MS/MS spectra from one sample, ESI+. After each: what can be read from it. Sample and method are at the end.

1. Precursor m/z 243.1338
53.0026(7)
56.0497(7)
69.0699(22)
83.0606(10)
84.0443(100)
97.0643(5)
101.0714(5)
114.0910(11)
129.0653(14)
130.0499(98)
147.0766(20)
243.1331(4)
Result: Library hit: CCCC=CC(=O)NC(CCC(N)=O)C(=O)O; C11H18N2O4; [M+H]+. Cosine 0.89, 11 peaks. tR 5.4 min.

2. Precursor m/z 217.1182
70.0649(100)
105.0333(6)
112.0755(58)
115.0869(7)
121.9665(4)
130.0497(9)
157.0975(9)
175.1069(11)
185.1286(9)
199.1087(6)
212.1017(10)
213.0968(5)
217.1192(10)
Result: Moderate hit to 2,5-Bis(acetylamino)pentanoic acid, CC(=O)NCCCC(NC(C)=O)C(=O)O; C9H16N2O4 as [M+H]+. The formula is firmer than the structure. Class: Organic acids and derivatives / Carboxylic acids and derivatives. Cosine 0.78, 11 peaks. tR 5.4 min.

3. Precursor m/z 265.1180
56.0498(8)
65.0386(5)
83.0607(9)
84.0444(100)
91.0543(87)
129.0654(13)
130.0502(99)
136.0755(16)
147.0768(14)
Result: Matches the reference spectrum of Phenylacetylglutamine. Formula C13H16N2O4, ion [M+H]+, structure O=C(O)C(CCC(N)=O)NC(=O)Cc1ccccc1. (Carboxylic acids and derivatives). tR 5.7 min.

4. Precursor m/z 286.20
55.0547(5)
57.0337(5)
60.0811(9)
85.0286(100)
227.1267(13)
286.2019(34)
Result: Lipid CAR 8:1 (C15H27NO4, [M+H]+), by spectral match. Compound class: acylcarnitine. tR 5.7 min.

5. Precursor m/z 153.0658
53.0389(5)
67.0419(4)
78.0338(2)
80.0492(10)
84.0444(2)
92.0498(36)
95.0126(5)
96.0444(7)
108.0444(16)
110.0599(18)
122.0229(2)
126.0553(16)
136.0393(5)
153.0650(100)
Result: [M+H]+ of C7H8N2O2; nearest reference Cn1ccc(=O)c(C(=N)O)c1, or a close isomer. Alternative with the same formula: N1-Methyl-2-pyridone-5-carboxamide (Cn1cc(C(=N)O)ccc1=O). Class: Pyridines and derivatives. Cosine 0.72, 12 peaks. tR 5.8 min.

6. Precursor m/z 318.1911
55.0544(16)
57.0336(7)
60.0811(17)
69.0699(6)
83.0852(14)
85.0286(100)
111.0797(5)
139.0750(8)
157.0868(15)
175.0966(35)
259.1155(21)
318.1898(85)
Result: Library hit: Suberoyl-L-carnitine; C15H27NO6; [M+H]+; O=C(O)CCCCCCC(=O)OC(CCC(=O)[O-])[N+](C)(C)C. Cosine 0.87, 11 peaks. tR 5.9 min.

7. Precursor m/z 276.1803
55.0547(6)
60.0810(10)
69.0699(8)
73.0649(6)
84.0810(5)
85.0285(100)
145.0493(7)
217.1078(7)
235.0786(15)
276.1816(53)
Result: Fragments are those of a acylcarnitine. Mass fits CAR 6:0;O, C13H25NO5, as [M+H]+. tR 5.9 min.

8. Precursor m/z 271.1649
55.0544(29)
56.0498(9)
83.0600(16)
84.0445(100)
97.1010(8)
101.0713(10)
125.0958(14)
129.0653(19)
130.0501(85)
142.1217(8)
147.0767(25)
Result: [M+H]+ of FA 8:1 amide of glutamine, C13H22N2O4; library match, given at the level the spectrum supports. (N-acyl amide). tR 7.0 min.

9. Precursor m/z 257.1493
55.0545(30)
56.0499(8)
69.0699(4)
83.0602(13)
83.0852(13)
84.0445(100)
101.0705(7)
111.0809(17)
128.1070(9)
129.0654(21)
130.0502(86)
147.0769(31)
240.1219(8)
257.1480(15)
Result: Assigned ions: 147.0769 C5H11N2O3+, 130.0502 C5H8NO3+, 84.0445 C4H6NO+, 55.0545 C4H7+. Level 2: C12H20N2O4 | [M+H]+ | CCCCC=CC(=O)NC(CCC(N)=O)C(=O)O. tR 7.1 min.

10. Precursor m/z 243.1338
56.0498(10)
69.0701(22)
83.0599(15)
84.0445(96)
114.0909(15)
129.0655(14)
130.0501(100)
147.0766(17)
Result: Fragments: 130.0501 C5H8NO3+, 84.0445 C4H6NO+. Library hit: CCCC=CC(=O)NC(CCC(N)=O)C(=O)O; C11H18N2O4; [M+H]+. tR 7.1 min.

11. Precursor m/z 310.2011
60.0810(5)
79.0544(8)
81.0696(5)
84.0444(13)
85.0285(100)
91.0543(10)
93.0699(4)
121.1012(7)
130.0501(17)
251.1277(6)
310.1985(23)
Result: acylcarnitine; CAR 10:3; C17H27NO4; [M+H]+. tR 7.2 min.

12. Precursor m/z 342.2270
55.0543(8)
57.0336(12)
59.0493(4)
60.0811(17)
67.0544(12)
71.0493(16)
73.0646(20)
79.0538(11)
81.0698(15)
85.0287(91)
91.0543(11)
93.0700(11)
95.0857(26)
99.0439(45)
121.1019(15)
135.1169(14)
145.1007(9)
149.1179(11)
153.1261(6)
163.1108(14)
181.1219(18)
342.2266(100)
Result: Peaks explained: 99.0439 C5H7O2+, 95.0857 C7H11+, 85.0287 C4H5O2+. acylcarnitine; CAR 11:2;O; C18H31NO5; [M+H]+. Only the carbons, unsaturation and extra oxygens of the chain are known. tR 7.2 min.

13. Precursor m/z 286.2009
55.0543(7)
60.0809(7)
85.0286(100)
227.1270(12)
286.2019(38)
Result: Fragments: 227.1270 C12H19O4+, 85.0286 C4H5O2+. Fragments are those of a acylcarnitine. Mass fits CAR 8:1, C15H27NO4, as [M+H]+. tR 7.3 min.

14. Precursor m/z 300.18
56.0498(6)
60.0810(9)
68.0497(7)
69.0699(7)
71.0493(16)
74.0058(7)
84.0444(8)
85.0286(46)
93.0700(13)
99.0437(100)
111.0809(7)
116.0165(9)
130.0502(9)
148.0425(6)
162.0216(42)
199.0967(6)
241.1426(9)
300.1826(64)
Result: Assigned ions: 241.1426 C13H21O4+, 130.0502 C5H8NO3+, 99.0437 C5H7O2+, 93.0700 C7H9+, 85.0286 C4H5O2+, 71.0493 C4H7O+. Level 3: CAR 8:2;O | C15H25NO5 | [M+H]+. The places of the oxygens and of any double bond are not determined. tR 7.6 min.

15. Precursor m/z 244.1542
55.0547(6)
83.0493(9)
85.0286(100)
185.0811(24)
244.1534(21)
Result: Neutral losses: C3H9N (trimethylamine) to 185.0811. Characteristic ions: 85.0286 acylcarnitine marker. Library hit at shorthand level: CAR 5:1 | C12H22NO4 | [M]+. (acylcarnitine). tR 7.7 min.

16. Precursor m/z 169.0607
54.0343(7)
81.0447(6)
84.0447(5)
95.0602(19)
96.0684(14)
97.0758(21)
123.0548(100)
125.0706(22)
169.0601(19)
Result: Unknown. tR 7.7 min.

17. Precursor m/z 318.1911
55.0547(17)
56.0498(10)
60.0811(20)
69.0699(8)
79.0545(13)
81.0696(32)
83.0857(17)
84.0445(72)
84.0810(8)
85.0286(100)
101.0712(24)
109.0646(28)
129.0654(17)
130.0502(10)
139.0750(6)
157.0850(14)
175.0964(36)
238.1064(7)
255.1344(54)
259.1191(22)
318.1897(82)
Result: Peaks explained: 175.0964 C8H15O4+, 109.0646 C7H9O+, 85.0286 C4H5O2+, 84.0445 C4H6NO+, 81.0696 C6H9+, 60.0811 C3H10N+. Level 3: CAR 8:1;O2 | C15H27NO6 | [M+H]+. tR 7.7 min.

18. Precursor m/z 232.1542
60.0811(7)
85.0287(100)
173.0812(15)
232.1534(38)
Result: C11H22NO4, seen as [M]+: CAR 4:0. Branching and the place of the chain on the backbone are not determined. (acylcarnitine). tR 7.9 min.

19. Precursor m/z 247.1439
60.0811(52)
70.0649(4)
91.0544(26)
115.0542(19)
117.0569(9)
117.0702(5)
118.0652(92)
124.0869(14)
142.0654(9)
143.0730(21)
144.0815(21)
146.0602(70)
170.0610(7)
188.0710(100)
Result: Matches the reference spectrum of Hypaphorine. Formula C14H19N2O2, ion [M]+, structure c12ccccc1[nH]cc2CC(C(=O)O)[N+](C)(C)C. Class: Organic acids and derivatives > Carboxylic acids and derivatives. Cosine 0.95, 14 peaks. tR 7.9 min.

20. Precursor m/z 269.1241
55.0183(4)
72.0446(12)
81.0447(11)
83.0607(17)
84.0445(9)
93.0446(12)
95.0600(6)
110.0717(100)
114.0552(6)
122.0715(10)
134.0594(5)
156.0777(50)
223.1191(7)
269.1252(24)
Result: Putatively N-Acetyl-L-carnosine (C11H16N4O4, [M+H]+): CC(=O)NCCC(=O)NC(Cc1cnc[nH]1)C(=O)O. (Peptidomimetics). tR 7.9 min.

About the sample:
Sample origin: Homo sapiens
Mass spectrometer: Q Exactive
Material: urine
Clinical group: resistant hypertension patients
Smoking: NonSmoker
Method: pHILIC, Q Exactive, positive mode MS/MS
Extract: chloroform/methanol/water (1:3:1)
Study: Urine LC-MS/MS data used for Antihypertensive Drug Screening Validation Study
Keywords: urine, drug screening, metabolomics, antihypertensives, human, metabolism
